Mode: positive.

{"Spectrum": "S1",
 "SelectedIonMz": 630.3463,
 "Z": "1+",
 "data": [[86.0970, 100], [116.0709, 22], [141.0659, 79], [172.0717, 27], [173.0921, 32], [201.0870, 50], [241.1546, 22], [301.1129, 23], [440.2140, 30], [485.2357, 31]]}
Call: Likely formula C27H47N7O10 ([M+H]+, ion C27H48N7O10+). (p = 0.94). Elutes at 5.1 min.
Peaks:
86.0970 = C5H12N+
116.0709 = C5H10NO2+
141.0659 = C6H9N2O2+
172.0717 = C6H10N3O3+
173.0921 = C7H13N2O3+
201.0870 = C8H13N2O4+
241.1546 = C12H21N2O3+
301.1129 = C10H21O10+
440.2140 = C19H30N5O7+
485.2357 = C20H33N6O8+

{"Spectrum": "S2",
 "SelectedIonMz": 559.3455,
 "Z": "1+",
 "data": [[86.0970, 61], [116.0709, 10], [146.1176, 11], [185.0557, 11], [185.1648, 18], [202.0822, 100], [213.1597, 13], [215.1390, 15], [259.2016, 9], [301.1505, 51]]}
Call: Likely formula C25H46N6O8 ([M+H]+, ion C25H47N6O8+). Class: Carboxylic acids and derivatives. (p = 0.98). Elutes at 5.3 min.
Peaks:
86.0970 = C5H12N+
116.0709 = C5H10NO2+
146.1176 = C7H16NO2+
185.0557 = C7H9N2O4+
185.1648 = C10H21N2O+
202.0822 = C7H12N3O4+
213.1597 = C11H21N2O2+
215.1390 = C10H19N2O3+
259.2016 = C13H27N2O3+
301.1505 = C12H21N4O5+

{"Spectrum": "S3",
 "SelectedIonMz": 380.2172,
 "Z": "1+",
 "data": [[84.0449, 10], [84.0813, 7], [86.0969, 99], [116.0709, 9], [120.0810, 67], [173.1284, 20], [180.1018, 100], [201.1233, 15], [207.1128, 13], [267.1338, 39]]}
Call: Likely formula C19H29N3O5 ([M+H]+, ion C19H30N3O5+). Class: Polypeptides. (p = 0.95). Elutes at 5.0 min.
Peaks:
84.0449 = C4H6NO+
84.0813 = C5H10N+
86.0969 = C5H12N+
116.0709 = C5H10NO2+
173.1284 = C8H17N2O2+
180.1018 = C10H14NO2+
201.1233 = C9H17N2O3+
207.1128 = C11H15N2O2+
267.1338 = C13H19N2O4+

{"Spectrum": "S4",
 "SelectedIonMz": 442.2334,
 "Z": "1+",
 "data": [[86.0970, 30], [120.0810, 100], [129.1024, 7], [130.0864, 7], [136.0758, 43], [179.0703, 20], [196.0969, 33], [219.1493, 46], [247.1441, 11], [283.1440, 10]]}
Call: Likely formula C24H31N3O5 ([M+H]+, ion C24H32N3O5+). (p = 1.00). Elutes at 5.0 min.
Peaks:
86.0970 = C5H12N+
129.1024 = C6H13N2O+
130.0864 = C6H12NO2+
136.0758 = C8H10NO+
179.0703 = C10H11O3+
196.0969 = C10H14NO3+
219.1493 = C13H19N2O+
247.1441 = C14H19N2O2+
283.1440 = C17H19N2O2+

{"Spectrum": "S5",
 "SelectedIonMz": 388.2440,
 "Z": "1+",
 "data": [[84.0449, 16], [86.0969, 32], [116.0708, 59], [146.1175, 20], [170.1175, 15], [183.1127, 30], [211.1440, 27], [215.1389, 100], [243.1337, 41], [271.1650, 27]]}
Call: Likely formula C18H33N3O6 ([M+H]+, ion C18H34N3O6+). (p = 1.00). Elutes at 4.9 min.
Peaks:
84.0449 = C4H6NO+
86.0969 = C5H12N+
116.0708 = C5H10NO2+
146.1175 = C7H16NO2+
170.1175 = C9H16NO2+
183.1127 = C9H15N2O2+
211.1440 = C11H19N2O2+
215.1389 = C10H19N2O3+
243.1337 = C11H19N2O4+
271.1650 = C13H23N2O4+

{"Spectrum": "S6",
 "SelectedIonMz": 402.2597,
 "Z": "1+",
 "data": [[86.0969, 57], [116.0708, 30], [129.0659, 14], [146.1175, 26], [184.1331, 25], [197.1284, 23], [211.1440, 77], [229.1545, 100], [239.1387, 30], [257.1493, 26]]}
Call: Likely formula C19H35N3O6 ([M+H]+, ion C19H36N3O6+). Class: Polypeptides. (p = 1.00). Elutes at 5.5 min.
Peaks:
86.0969 = C5H12N+
116.0708 = C5H10NO2+
129.0659 = C5H9N2O2+
146.1175 = C7H16NO2+
184.1331 = C10H18NO2+
197.1284 = C10H17N2O2+
211.1440 = C11H19N2O2+
229.1545 = C11H21N2O3+
239.1387 = C12H19N2O3+
257.1493 = C12H21N2O4+

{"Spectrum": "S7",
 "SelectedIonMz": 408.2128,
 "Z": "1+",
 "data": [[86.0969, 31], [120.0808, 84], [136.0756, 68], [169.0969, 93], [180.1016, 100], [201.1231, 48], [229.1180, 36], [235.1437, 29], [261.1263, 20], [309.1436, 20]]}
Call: Likely formula C20H29N3O6 ([M+H]+, ion C20H30N3O6+). (p = 1.00). Elutes at 5.0 min.
Peaks:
86.0969 = C5H12N+
136.0756 = C8H10NO+
169.0969 = C8H13N2O2+
180.1016 = C10H14NO2+
201.1231 = C9H17N2O3+
229.1180 = C10H17N2O4+
235.1437 = C13H19N2O2+
261.1263 = C17H15N3+•

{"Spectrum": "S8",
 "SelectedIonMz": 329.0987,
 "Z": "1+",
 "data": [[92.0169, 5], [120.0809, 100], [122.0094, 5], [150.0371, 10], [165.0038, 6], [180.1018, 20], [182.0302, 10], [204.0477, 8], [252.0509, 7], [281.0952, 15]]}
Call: Likely formula C14H20N2O3S2 ([M+H]+, ion C14H21N2O3S2+). Class: Carboxylic acids and derivatives. (p = 0.99). Elutes at 4.9 min.
Peaks:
92.0169 = C2H6NOS+
122.0094 = C3H8NS2+
150.0371 = C8H8NS+
165.0038 = C5H9O2S2+
180.1018 = C10H14NO2+
182.0302 = C5H12NO2S2+
204.0477 = C11H10NOS+
252.0509 = C12H14NOS2+
281.0952 = C13H17N2O3S+
Structure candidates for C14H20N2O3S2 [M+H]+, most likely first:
COC(=O)C(Cc1ccccc1)NC(=O)C(N)CSSC (in silico): 16%
other: 84%

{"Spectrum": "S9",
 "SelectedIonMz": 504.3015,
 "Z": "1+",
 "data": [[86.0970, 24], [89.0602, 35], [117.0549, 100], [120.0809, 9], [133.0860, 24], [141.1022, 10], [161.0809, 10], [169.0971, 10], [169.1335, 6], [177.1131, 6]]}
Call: Ion formula C21H46NO12+; adduct and structure open. Class: Carboxylic acids and derivatives. (p = 1.00). Elutes at 4.7 min.
Peaks:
89.0602 = C4H9O2+
117.0549 = C5H9O3+
133.0860 = C6H13O3+
161.0809 = C7H13O4+
177.1131 = C8H17O4+

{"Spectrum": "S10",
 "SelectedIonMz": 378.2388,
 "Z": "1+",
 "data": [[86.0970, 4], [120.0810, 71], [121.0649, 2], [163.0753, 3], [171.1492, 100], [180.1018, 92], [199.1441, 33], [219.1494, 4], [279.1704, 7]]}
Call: Likely formula C20H31N3O4 ([M+H]+, ion C20H32N3O4+). Class: Polypeptides. (p = 0.99). Elutes at 5.2 min.
Peaks:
171.1492 = C9H19N2O+
180.1018 = C10H14NO2+
199.1441 = C10H19N2O2+
219.1494 = C13H19N2O+
279.1704 = C15H23N2O3+
Structure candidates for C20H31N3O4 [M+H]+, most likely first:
COC(=O)C(Cc1ccccc1)NC(=O)C(NC(=O)C(N)C(C)C)C(C)C (in silico): 21%
other: 79%

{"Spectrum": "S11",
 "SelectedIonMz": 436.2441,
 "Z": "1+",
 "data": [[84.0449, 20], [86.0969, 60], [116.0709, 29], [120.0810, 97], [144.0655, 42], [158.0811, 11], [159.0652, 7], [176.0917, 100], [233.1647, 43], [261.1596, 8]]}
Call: Likely formula C22H33N3O6 ([M+H]+, ion C22H34N3O6+). Class: Polypeptides. (p = 0.99). Elutes at 5.2 min.
Peaks:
84.0449 = C4H6NO+
86.0969 = C5H12N+
116.0709 = C5H10NO2+
144.0655 = C6H10NO3+
158.0811 = C7H12NO3+
159.0652 = C7H11O4+
176.0917 = C7H14NO4+
233.1647 = C14H21N2O+
261.1596 = C15H21N2O2+

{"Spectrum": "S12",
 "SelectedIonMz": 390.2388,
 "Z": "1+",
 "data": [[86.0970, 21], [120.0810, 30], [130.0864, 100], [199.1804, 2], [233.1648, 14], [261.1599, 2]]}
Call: Ion formula C21H32N3O4+; adduct and structure open. This ion alone may not settle the call. (p = 0.95). Elutes at 5.1 min.
Peaks:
86.0970 = C5H12N+
130.0864 = C6H12NO2+
233.1648 = C14H21N2O+

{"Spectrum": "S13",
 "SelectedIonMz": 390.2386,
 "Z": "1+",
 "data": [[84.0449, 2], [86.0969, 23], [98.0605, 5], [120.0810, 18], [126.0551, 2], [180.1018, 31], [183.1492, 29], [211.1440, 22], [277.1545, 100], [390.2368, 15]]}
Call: Likely formula C21H31N3O4 ([M+H]+, ion C21H32N3O4+). (p = 1.00). Elutes at 5.5 min.
Peaks:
86.0969 = C5H12N+
98.0605 = C5H8NO+
180.1018 = C10H14NO2+
183.1492 = C10H19N2O+
211.1440 = C11H19N2O2+
277.1545 = C15H21N2O3+
390.2368 = precursor
Structure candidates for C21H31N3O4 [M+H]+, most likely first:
COC(=O)C(Cc1ccccc1)NC(=O)C1CCCN1C(=O)C(N)CC(C)C (in silico): 18%
CCC(C)C(N)C(=O)N1CCCC1C(=O)NC(Cc1ccccc1)C(=O)OC (in silico): 3%
other: 79%

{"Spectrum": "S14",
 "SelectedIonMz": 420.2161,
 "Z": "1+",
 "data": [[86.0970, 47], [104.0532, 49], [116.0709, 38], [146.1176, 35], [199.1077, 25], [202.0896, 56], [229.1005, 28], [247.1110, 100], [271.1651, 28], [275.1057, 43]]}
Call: Likely formula C18H33N3O6S ([M+H]+, ion C18H34N3O6S+). (p = 0.99). Elutes at 5.4 min.
Peaks:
86.0970 = C5H12N+
104.0532 = C4H10NS+
116.0709 = C5H10NO2+
146.1176 = C7H16NO2+
199.1077 = C9H15N2O3+
202.0896 = C9H16NO2S+
229.1005 = C10H17N2O2S+
247.1110 = C10H19N2O3S+
271.1651 = C13H23N2O4+
275.1057 = C11H19N2O4S+

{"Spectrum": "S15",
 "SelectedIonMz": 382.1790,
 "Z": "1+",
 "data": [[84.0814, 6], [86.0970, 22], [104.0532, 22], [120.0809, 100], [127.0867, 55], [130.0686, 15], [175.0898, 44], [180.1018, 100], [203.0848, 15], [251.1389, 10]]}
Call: Likely formula C18H27N3O4S ([M+H]+, ion C18H28N3O4S+). Class: Polypeptides. (p = 1.00). Elutes at 5.0 min.
Peaks:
84.0814 = C5H10N+
86.0970 = C5H12N+
104.0532 = C4H10NS+
127.0867 = C6H11N2O+
130.0686 = C6H12NS+
175.0898 = C7H15N2OS+
180.1018 = C10H14NO2+
203.0848 = C8H15N2O2S+
251.1389 = C13H19N2O3+
Structure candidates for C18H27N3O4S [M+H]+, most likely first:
COC(=O)C(Cc1ccccc1)NC(=O)C(CCSC)NC(=O)C(C)N (in silico): 12%
other: 88%

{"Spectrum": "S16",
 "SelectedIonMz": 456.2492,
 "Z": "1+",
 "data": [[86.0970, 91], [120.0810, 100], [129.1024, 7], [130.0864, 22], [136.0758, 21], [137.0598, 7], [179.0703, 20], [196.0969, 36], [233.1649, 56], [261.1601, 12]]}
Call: Likely formula C25H33N3O5 ([M+H]+, ion C25H34N3O5+). (p = 0.99). Elutes at 5.5 min.
Peaks:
86.0970 = C5H12N+
129.1024 = C6H13N2O+
130.0864 = C6H12NO2+
136.0758 = C8H10NO+
137.0598 = C8H9O2+
179.0703 = C10H11O3+
196.0969 = C10H14NO3+
233.1649 = C14H21N2O+
261.1601 = C15H21N2O2+
Structure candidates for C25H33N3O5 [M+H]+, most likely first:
COC(=O)C(Cc1ccc(O)cc1)NC(=O)C(Cc1ccccc1)NC(=O)C(N)CC(C)C (in silico): 13%
CCC(C)C(N)C(=O)NC(Cc1ccccc1)C(=O)NC(Cc1ccc(O)cc1)C(=O)OC (in silico): 4%
other: 83%

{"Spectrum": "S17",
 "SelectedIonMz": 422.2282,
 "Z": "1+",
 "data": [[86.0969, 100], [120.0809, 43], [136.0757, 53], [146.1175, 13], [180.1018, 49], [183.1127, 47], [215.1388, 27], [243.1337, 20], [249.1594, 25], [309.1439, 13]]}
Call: Likely formula C21H31N3O6 ([M+H]+, ion C21H32N3O6+). Class: Polypeptides. (p = 0.98). Elutes at 5.5 min.
Peaks:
86.0969 = C5H12N+
136.0757 = C8H10NO+
146.1175 = C7H16NO2+
180.1018 = C10H14NO2+
183.1127 = C9H15N2O2+
215.1388 = C10H19N2O3+
243.1337 = C11H19N2O4+
249.1594 = C14H21N2O2+

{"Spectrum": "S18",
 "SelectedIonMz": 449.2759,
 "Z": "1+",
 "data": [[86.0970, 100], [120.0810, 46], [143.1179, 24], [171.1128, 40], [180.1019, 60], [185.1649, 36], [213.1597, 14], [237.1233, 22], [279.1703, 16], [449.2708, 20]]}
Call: Likely formula C23H36N4O5 ([M+H]+, ion C23H37N4O5+). Class: Polypeptides. (p = 0.94). Elutes at 5.3 min.
Peaks:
86.0970 = C5H12N+
143.1179 = C7H15N2O+
171.1128 = C8H15N2O2+
180.1019 = C10H14NO2+
185.1649 = C10H21N2O+
213.1597 = C11H21N2O2+
237.1233 = C12H17N2O3+
279.1703 = C15H23N2O3+

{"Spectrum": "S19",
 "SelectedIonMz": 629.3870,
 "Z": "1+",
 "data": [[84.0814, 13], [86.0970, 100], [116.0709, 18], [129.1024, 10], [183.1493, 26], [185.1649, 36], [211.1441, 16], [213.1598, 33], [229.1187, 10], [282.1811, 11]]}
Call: Likely formula C29H52N6O9 ([M+H]+, ion C29H53N6O9+). Class: Carboxylic acids and derivatives. (p = 0.95). Elutes at 5.3 min.
Peaks:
84.0814 = C5H10N+
86.0970 = C5H12N+
116.0709 = C5H10NO2+
129.1024 = C6H13N2O+
183.1493 = C10H19N2O+
185.1649 = C10H21N2O+
211.1441 = C11H19N2O2+
213.1598 = C11H21N2O2+
229.1187 = C10H17N2O4+
282.1811 = C14H24N3O3+

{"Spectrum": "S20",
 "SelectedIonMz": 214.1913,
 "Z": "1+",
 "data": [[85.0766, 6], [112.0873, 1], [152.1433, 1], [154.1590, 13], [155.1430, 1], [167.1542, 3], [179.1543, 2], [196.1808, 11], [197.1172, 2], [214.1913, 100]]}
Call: Likely formula C11H23N3O ([M+H]+, ion C11H24N3O+). (p = 0.87). Elutes at 4.9 min.
Peaks:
85.0766 = C4H9N2+
112.0873 = C5H10N3+
152.1433 = C10H18N+
154.1590 = C10H20N+
155.1430 = C10H19O+
167.1542 = C10H19N2+
179.1543 = C11H19N2+
196.1808 = C11H22N3+
214.1913 = precursor

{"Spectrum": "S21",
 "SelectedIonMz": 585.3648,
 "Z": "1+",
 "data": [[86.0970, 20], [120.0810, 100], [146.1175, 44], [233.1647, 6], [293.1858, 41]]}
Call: Ion formula C32H49N4O6+; adduct and structure open. Class: Carboxylic acids and derivatives. (p = 0.98). Elutes at 5.1 min.
Peaks:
86.0970 = C5H12N+
146.1175 = C7H16NO2+
233.1647 = C14H21N2O+
293.1858 = C16H25N2O3+
Structure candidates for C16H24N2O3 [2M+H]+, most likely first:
COC(=O)C(Cc1ccccc1)NC(=O)C(N)CC(C)C: 30%
methyl 2-(2-aminohexanoylamino)-3-phenylpropanoate, CCCCC(N)C(=O)NC(Cc1ccccc1)C(=O)OC: 4%
other: 66%

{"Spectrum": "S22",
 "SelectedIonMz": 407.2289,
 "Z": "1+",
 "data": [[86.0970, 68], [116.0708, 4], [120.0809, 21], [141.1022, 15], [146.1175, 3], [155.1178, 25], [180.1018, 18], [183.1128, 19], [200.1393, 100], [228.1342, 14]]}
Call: Likely formula C20H30N4O5 ([M+H]+, ion C20H31N4O5+). (p = 1.00). Elutes at 5.1 min.
Peaks:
86.0970 = C5H12N+
141.1022 = C7H13N2O+
155.1178 = C8H15N2O+
180.1018 = C10H14NO2+
183.1128 = C9H15N2O2+
200.1393 = C9H18N3O2+
228.1342 = C10H18N3O3+

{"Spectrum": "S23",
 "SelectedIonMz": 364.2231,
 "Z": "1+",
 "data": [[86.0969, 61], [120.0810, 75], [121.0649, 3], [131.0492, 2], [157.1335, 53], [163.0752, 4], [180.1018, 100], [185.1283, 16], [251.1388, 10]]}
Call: Likely formula C19H29N3O4 ([M+H]+, ion C19H30N3O4+). (p = 1.00). Elutes at 5.3 min.
Peaks:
86.0969 = C5H12N+
157.1335 = C8H17N2O+
180.1018 = C10H14NO2+
185.1283 = C9H17N2O2+
251.1388 = C13H19N2O3+
Structure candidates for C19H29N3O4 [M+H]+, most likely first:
COC(=O)C(Cc1ccccc1)NC(=O)C(C)NC(=O)C(N)CC(C)C (in silico): 14%
COC(=O)C(Cc1ccccc1)NC(=O)C(CC(C)C)NC(=O)C(C)N (in silico): 4%
other: 82%

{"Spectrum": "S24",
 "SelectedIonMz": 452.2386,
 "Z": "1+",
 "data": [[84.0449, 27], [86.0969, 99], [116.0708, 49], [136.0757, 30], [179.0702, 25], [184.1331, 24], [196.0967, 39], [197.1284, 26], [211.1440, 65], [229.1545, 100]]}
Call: Likely formula C22H33N3O7 ([M+H]+, ion C22H34N3O7+). Class: Polypeptides. (p = 0.98). Elutes at 4.7 min.
Peaks:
84.0449 = C4H6NO+
86.0969 = C5H12N+
116.0708 = C5H10NO2+
136.0757 = C8H10NO+
179.0702 = C10H11O3+
184.1331 = C10H18NO2+
196.0967 = C10H14NO3+
197.1284 = C10H17N2O2+
211.1440 = C11H19N2O2+
229.1545 = C11H21N2O3+

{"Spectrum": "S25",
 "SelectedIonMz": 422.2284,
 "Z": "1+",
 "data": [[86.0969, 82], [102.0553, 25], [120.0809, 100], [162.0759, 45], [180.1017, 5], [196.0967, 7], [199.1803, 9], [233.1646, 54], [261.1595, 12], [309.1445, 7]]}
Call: Likely formula C21H31N3O6 ([M+H]+, ion C21H32N3O6+). (p = 0.99). Elutes at 5.0 min.
Peaks:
86.0969 = C5H12N+
102.0553 = C4H8NO2+
162.0759 = C6H12NO4+
180.1017 = C10H14NO2+
196.0967 = C10H14NO3+
199.1803 = C11H23N2O+
233.1646 = C14H21N2O+
261.1595 = C15H21N2O2+
309.1445 = C15H21N2O5+

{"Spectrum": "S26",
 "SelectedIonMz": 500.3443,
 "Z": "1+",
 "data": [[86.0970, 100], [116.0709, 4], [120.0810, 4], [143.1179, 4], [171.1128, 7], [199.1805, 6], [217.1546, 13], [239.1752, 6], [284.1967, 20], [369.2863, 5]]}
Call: Likely formula C24H45N5O6 ([M+H]+, ion C24H46N5O6+). (p = 0.97). Elutes at 5.3 min.
Peaks:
86.0970 = C5H12N+
116.0709 = C5H10NO2+
171.1128 = C8H15N2O2+
199.1805 = C11H23N2O+
217.1546 = C10H21N2O3+
239.1752 = C13H23N2O2+
284.1967 = C14H26N3O3+
369.2863 = C19H37N4O3+

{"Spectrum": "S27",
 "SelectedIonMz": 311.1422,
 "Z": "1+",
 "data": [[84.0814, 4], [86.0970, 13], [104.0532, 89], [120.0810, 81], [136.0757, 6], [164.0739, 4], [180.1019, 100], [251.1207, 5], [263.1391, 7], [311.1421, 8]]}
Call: Likely formula C15H22N2O3S ([M+H]+, ion C15H23N2O3S+). Class: Carboxylic acids and derivatives. (p = 0.98). Elutes at 4.8 min.
Peaks:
86.0970 = C5H12N+
104.0532 = C4H10NS+
136.0757 = C8H10NO+
164.0739 = C6H14NO2S+
180.1019 = C10H14NO2+
251.1207 = C13H19N2OS+
263.1391 = C14H19N2O3+
311.1421 = precursor
Structure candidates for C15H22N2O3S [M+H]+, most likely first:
COC(=O)C(Cc1ccccc1)NC(=O)C(N)CCSC (in silico): 22%
other: 78%

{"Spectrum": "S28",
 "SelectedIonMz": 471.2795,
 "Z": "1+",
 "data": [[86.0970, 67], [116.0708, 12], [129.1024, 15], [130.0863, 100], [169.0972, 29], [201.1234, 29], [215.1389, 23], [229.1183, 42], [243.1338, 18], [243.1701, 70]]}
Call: Likely formula C22H38N4O7 ([M+H]+, ion C22H39N4O7+). (p = 0.93). Elutes at 5.0 min.
Peaks:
86.0970 = C5H12N+
116.0708 = C5H10NO2+
129.1024 = C6H13N2O+
130.0863 = C6H12NO2+
169.0972 = C8H13N2O2+
201.1234 = C9H17N2O3+
215.1389 = C10H19N2O3+
229.1183 = C10H17N2O4+
243.1338 = C11H19N2O4+
243.1701 = C12H23N2O3+

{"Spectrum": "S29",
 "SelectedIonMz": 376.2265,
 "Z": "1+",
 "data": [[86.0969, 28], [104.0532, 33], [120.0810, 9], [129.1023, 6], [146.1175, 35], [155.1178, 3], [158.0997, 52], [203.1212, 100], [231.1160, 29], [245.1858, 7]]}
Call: Likely formula C17H33N3O4S ([M+H]+, ion C17H34N3O4S+). Class: Carboxylic acids and derivatives. (p = 0.97). Elutes at 5.3 min.
Peaks:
86.0969 = C5H12N+
104.0532 = C4H10NS+
129.1023 = C6H13N2O+
146.1175 = C7H16NO2+
158.0997 = C8H16NS+
203.1212 = C9H19N2OS+
231.1160 = C10H19N2O2S+
245.1858 = C12H25N2O3+

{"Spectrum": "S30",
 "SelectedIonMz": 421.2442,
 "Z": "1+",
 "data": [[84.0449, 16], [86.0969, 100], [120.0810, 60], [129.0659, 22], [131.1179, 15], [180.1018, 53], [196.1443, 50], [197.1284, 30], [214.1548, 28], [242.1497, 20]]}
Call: Likely formula C21H32N4O5 ([M+H]+, ion C21H33N4O5+). Class: Polypeptides. (p = 1.00). Elutes at 5.0 min.
Peaks:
84.0449 = C4H6NO+
86.0969 = C5H12N+
129.0659 = C5H9N2O2+
131.1179 = C6H15N2O+
180.1018 = C10H14NO2+
196.1443 = C10H18N3O+
197.1284 = C10H17N2O2+
214.1548 = C10H20N3O2+
242.1497 = C11H20N3O3+
Structure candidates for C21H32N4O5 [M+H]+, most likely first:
COC(=O)C(Cc1ccccc1)NC(=O)C(CC(C)C)NC(=O)C(N)CCC(N)=O (in silico): 17%
other: 83%

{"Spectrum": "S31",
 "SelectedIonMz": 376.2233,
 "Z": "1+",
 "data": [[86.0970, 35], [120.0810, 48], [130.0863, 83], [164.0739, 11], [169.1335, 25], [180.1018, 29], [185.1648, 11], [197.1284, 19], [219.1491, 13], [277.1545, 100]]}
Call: Likely formula C20H29N3O4 ([M+H]+, ion C20H30N3O4+). (p = 0.97). Elutes at 4.8 min.
Peaks:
86.0970 = C5H12N+
130.0863 = C6H12NO2+
169.1335 = C9H17N2O+
180.1018 = C10H14NO2+
185.1648 = C10H21N2O+
197.1284 = C10H17N2O2+
219.1491 = C13H19N2O+
277.1545 = C15H21N2O3+
Structure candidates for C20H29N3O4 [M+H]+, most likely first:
COC(=O)C(Cc1ccccc1)NC(=O)C(NC(=O)C1CCCN1)C(C)C (in silico): 8%
COC(=O)C(Cc1ccccc1)NC(=O)C1CCCN1C(=O)C(N)C(C)C (in silico): 4%
other: 88%

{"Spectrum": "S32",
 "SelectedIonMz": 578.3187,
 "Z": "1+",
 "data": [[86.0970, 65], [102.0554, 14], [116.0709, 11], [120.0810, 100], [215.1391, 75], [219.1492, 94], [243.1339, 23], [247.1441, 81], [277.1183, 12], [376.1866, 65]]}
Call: Likely formula C28H43N5O8 ([M+H]+, ion C28H44N5O8+). Class: Carboxylic acids and derivatives. (p = 0.95). Elutes at 5.4 min.
Peaks:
86.0970 = C5H12N+
102.0554 = C4H8NO2+
116.0709 = C5H10NO2+
215.1391 = C10H19N2O3+
219.1492 = C13H19N2O+
243.1339 = C11H19N2O4+
247.1441 = C14H19N2O2+
277.1183 = C14H17N2O4+
376.1866 = C19H26N3O5+

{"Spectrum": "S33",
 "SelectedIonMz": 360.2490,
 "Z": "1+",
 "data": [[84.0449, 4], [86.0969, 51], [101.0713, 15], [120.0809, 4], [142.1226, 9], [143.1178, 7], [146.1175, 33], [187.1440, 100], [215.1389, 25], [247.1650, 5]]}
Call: Likely formula C17H33N3O5 ([M+H]+, ion C17H34N3O5+). Class: Polypeptides. (p = 1.00). Elutes at 5.0 min.
Peaks:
84.0449 = C4H6NO+
86.0969 = C5H12N+
101.0713 = C4H9N2O+
142.1226 = C8H16NO+
143.1178 = C7H15N2O+
146.1175 = C7H16NO2+
187.1440 = C9H19N2O2+
215.1389 = C10H19N2O3+
247.1650 = C11H23N2O4+

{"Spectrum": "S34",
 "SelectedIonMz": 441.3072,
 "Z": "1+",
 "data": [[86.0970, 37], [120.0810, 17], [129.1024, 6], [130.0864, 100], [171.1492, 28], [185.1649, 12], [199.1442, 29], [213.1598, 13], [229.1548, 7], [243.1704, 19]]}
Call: Likely formula C22H40N4O5 ([M+H]+, ion C22H41N4O5+). (p = 0.96). Elutes at 5.1 min.
Peaks:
86.0970 = C5H12N+
129.1024 = C6H13N2O+
130.0864 = C6H12NO2+
171.1492 = C9H19N2O+
185.1649 = C10H21N2O+
199.1442 = C10H19N2O2+
213.1598 = C11H21N2O2+
229.1548 = C11H21N2O3+
243.1704 = C12H23N2O3+

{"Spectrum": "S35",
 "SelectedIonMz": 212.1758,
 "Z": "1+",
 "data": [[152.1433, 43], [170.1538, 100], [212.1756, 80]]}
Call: Likely formula C11H21N3O ([M+H]+, ion C11H22N3O+). (p = 0.82). Elutes at 5.1 min.
Peaks:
152.1433 = C10H18N+
170.1538 = C10H20NO+
212.1756 = precursor

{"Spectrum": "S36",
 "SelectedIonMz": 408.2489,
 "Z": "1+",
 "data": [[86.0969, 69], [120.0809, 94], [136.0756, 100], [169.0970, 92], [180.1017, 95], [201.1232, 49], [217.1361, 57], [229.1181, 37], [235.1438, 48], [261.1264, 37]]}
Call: Likely formula C21H33N3O5 ([M+H]+, ion C21H34N3O5+). (p = 0.96). Elutes at 5.0 min.
Peaks:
86.0969 = C5H12N+
136.0756 = C8H10NO+
169.0970 = C8H13N2O2+
180.1017 = C10H14NO2+
201.1232 = C9H17N2O3+
229.1181 = C10H17N2O4+
235.1438 = C13H19N2O2+
Structure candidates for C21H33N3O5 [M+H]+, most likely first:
COC(=O)C(CC(C)C)NC(=O)C(NC(=O)C(N)Cc1ccc(O)cc1)C(C)C (in silico): 6%
CCC(C)C(NC(=O)C(NC(=O)C(N)Cc1ccc(O)cc1)C(C)C)C(=O)OC (in silico): 4%
other: 90%

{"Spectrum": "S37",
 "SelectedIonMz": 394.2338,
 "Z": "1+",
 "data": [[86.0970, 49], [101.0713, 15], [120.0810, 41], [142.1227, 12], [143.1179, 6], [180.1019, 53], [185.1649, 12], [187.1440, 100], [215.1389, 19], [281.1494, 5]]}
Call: Likely formula C20H31N3O5 ([M+H]+, ion C20H32N3O5+). Class: Polypeptides. (p = 1.00). Elutes at 5.2 min.
Peaks:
86.0970 = C5H12N+
101.0713 = C4H9N2O+
142.1227 = C8H16NO+
143.1179 = C7H15N2O+
180.1019 = C10H14NO2+
185.1649 = C10H21N2O+
187.1440 = C9H19N2O2+
215.1389 = C10H19N2O3+
281.1494 = C14H21N2O4+
Structure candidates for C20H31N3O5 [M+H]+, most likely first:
COC(=O)C(Cc1ccccc1)NC(=O)C(CC(C)C)NC(=O)C(N)C(C)O (in silico): 12%
CCC(C)C(NC(=O)C(N)C(C)O)C(=O)NC(Cc1ccccc1)C(=O)OC (in silico): 5%
other: 83%

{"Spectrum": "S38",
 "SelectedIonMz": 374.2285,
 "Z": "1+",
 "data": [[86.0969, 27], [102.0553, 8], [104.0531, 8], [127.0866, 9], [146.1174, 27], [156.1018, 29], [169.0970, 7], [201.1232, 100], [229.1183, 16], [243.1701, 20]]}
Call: Likely formula C17H31N3O6 ([M+H]+, ion C17H32N3O6+). Class: Polypeptides. (p = 1.00). Elutes at 4.8 min.
Peaks:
86.0969 = C5H12N+
102.0553 = C4H8NO2+
127.0866 = C6H11N2O+
146.1174 = C7H16NO2+
156.1018 = C8H14NO2+
169.0970 = C8H13N2O2+
201.1232 = C9H17N2O3+
229.1183 = C10H17N2O4+
243.1701 = C12H23N2O3+

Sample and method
Source given for the study: Lingulodinium
Acquired on: Q Exactive
Preparation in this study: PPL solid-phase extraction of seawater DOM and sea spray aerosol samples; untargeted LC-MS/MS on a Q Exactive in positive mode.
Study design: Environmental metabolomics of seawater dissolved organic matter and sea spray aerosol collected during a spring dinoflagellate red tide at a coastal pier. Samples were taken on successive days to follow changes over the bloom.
Setting: coastal pier, red tide bloom
Method: positive mode
Material: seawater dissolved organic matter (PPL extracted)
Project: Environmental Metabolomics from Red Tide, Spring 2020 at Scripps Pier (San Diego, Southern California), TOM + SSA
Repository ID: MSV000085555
